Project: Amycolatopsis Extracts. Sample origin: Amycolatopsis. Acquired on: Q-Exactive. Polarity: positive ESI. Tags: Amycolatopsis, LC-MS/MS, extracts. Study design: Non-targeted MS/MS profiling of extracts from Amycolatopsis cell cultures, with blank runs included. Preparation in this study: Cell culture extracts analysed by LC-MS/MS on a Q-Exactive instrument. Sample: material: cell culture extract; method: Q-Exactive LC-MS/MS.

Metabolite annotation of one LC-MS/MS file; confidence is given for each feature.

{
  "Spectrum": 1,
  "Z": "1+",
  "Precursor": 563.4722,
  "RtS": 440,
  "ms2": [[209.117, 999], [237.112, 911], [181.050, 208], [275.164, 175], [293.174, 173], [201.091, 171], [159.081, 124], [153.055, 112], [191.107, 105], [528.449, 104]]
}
Unknown.

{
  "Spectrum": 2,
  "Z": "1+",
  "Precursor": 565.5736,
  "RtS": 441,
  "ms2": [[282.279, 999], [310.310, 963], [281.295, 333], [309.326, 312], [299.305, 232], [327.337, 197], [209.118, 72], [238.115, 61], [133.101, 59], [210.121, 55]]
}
Unassigned.

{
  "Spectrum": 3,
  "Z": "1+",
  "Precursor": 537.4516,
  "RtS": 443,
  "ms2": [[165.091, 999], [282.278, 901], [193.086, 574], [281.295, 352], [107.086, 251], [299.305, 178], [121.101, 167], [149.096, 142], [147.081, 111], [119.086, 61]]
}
Composition C33H61O5+; not identified further. This ion alone may not settle the call. (p = 0.96).
Peaks: 107.086: C8H11+; 119.086: C9H11+; 121.101: C9H13+; 147.081: C10H11O+; 149.096: C10H13O+; 165.091: C10H13O2+; 193.086: C11H13O3+

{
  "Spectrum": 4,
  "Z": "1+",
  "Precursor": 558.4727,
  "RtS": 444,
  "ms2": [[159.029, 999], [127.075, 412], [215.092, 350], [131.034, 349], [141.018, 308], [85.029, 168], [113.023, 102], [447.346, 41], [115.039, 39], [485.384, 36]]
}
C32H64NO6+; most likely C32H60O6 as [M+NH4]+. No structure assigned. Class: Fatty Acyls. (p = 0.99).
Peaks: 85.029: C4H5O2+; 113.023: C5H5O3+; 127.075: C7H11O2+; 131.034: C5H7O4+; 141.018: C6H5O4+; 159.029: C6H7O5+; 215.092: C10H15O5+

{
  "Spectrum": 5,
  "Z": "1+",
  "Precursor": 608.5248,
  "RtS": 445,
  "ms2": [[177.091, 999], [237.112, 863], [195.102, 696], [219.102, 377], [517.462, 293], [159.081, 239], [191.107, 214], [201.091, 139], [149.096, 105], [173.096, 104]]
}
C37H70NO5+; most likely C37H66O5 as [M+NH4]+. No structure assigned. (p = 0.93).
Peaks: 149.096: C10H13O+; 159.081: C11H11O+; 173.096: C12H13O+; 177.091: C11H13O2+; 191.107: C12H15O2+; 195.102: C11H15O3+; 201.091: C13H13O2+; 219.102: C13H15O3+; 237.112: C13H17O4+; 517.462: C34H61O3+ (C3H9NO2 lost)

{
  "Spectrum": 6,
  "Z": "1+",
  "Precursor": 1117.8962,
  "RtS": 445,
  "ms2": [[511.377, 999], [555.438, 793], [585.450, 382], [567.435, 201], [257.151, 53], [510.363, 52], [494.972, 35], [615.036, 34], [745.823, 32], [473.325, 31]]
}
Unassigned.

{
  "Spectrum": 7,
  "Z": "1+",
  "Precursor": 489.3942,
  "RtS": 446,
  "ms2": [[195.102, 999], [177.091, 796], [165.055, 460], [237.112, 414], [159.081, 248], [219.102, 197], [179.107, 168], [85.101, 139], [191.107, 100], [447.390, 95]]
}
Composition C31H53O4+; not identified further. This ion alone may not settle the call. (p = 0.92).
Peaks: 85.101: C6H13+; 159.081: C11H11O+; 165.055: C9H9O3+; 177.091: C11H13O2+; 179.107: C11H15O2+; 191.107: C12H15O2+; 195.102: C11H15O3+; 219.102: C13H15O3+; 237.112: C13H17O4+

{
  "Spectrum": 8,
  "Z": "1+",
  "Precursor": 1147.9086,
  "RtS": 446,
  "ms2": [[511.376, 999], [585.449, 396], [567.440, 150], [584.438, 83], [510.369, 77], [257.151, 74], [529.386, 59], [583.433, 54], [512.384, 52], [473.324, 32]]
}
Unassigned.

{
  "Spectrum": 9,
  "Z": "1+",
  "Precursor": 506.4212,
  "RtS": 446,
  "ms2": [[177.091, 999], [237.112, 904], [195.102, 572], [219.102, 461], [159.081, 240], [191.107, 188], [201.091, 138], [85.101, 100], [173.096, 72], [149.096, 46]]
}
Composition C31H56NO4+; not identified further. (p = 0.94).
Peaks: 85.101: C6H13+; 149.096: C10H13O+; 159.081: C11H11O+; 173.096: C12H13O+; 177.091: C11H13O2+; 191.107: C12H15O2+; 195.102: C11H15O3+; 201.091: C13H13O2+; 219.102: C13H15O3+; 237.112: C13H17O4+

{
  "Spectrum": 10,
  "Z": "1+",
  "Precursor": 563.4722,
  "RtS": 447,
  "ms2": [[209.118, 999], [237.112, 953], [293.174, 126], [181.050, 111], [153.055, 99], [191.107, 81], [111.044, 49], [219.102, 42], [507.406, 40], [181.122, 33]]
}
No confident match or formula.

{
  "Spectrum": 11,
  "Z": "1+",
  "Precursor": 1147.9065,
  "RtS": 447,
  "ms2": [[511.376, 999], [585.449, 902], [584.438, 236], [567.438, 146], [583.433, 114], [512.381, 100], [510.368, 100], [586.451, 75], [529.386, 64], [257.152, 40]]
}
Unknown.

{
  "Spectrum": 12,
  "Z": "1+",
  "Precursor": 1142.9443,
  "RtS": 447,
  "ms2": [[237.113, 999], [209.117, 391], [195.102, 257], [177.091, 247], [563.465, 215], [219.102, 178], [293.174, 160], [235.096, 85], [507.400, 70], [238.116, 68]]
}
Unknown.

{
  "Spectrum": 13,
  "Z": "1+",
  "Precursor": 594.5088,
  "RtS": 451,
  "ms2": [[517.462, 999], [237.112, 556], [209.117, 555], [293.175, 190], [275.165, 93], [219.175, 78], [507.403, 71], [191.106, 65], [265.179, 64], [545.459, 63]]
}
C36H68NO5+; most likely C36H64O5 as [M+NH4]+. No structure assigned. (p = 0.98).
Peaks: 191.106: C12H15O2+; 209.117: C12H17O3+; 219.175: C15H23O+; 237.112: C13H17O4+; 265.179: C16H25O3+; 275.165: C17H23O3+; 293.175: C17H25O4+; 507.403: C31H55O5+ (C5H13N lost); 517.462: C34H61O3+ (C2H7NO2 lost); 545.459: C35H61O4+ (CH7NO lost)

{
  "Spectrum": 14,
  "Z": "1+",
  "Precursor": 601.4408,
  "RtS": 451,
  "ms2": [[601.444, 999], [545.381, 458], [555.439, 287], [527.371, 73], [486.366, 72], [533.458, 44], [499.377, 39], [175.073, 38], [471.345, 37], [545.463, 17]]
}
Not annotated.

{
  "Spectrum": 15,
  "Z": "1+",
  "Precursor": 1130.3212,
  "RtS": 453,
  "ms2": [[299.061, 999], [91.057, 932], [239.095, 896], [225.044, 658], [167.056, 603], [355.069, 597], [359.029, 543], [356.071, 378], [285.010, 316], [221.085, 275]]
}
No annotation.

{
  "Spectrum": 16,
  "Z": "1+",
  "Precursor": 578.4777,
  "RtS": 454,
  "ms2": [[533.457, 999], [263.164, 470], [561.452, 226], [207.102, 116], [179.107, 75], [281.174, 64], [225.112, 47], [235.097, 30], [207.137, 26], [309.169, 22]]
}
C35H64NO5+; most likely C35H60O5 as [M+NH4]+. No structure assigned. (p = 0.81).
Peaks: 179.107: C11H15O2+; 207.102: C12H15O3+; 225.112: C12H17O4+; 263.164: C16H23O3+; 281.174: C16H25O4+; 533.457: C34H61O4+ (CH3NO lost); 561.452: C35H61O5+ (NH3 lost)

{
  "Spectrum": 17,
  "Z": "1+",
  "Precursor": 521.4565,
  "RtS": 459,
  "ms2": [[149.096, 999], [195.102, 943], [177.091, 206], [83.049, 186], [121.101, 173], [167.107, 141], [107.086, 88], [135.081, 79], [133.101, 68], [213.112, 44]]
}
Ion formula probably C33H61O4+. (p = 0.65).
Peaks: 83.049: C5H7O+; 107.086: C8H11+; 121.101: C9H13+; 133.101: C10H13+; 135.081: C9H11O+; 149.096: C10H13O+; 167.107: C10H15O2+; 177.091: C11H13O2+; 195.102: C11H15O3+; 213.112: C11H17O4+

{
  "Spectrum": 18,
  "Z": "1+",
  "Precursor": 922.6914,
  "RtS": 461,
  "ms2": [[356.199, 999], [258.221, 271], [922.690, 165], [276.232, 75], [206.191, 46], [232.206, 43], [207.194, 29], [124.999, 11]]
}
Unassigned.

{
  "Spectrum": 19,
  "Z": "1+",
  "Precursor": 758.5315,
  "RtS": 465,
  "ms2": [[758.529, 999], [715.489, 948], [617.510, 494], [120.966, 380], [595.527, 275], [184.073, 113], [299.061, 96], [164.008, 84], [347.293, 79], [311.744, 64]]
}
Composition C39H78NNaO9P+; not identified further. Class: Glycerophospholipids. (p = 0.94).
Peaks: 164.008: C2H8NNaO4P+; 617.510: C37H70NaO5+ (C2H8NO4P lost); 715.489: C37H73NaO9P+ (C2H5N lost); 758.529: precursor
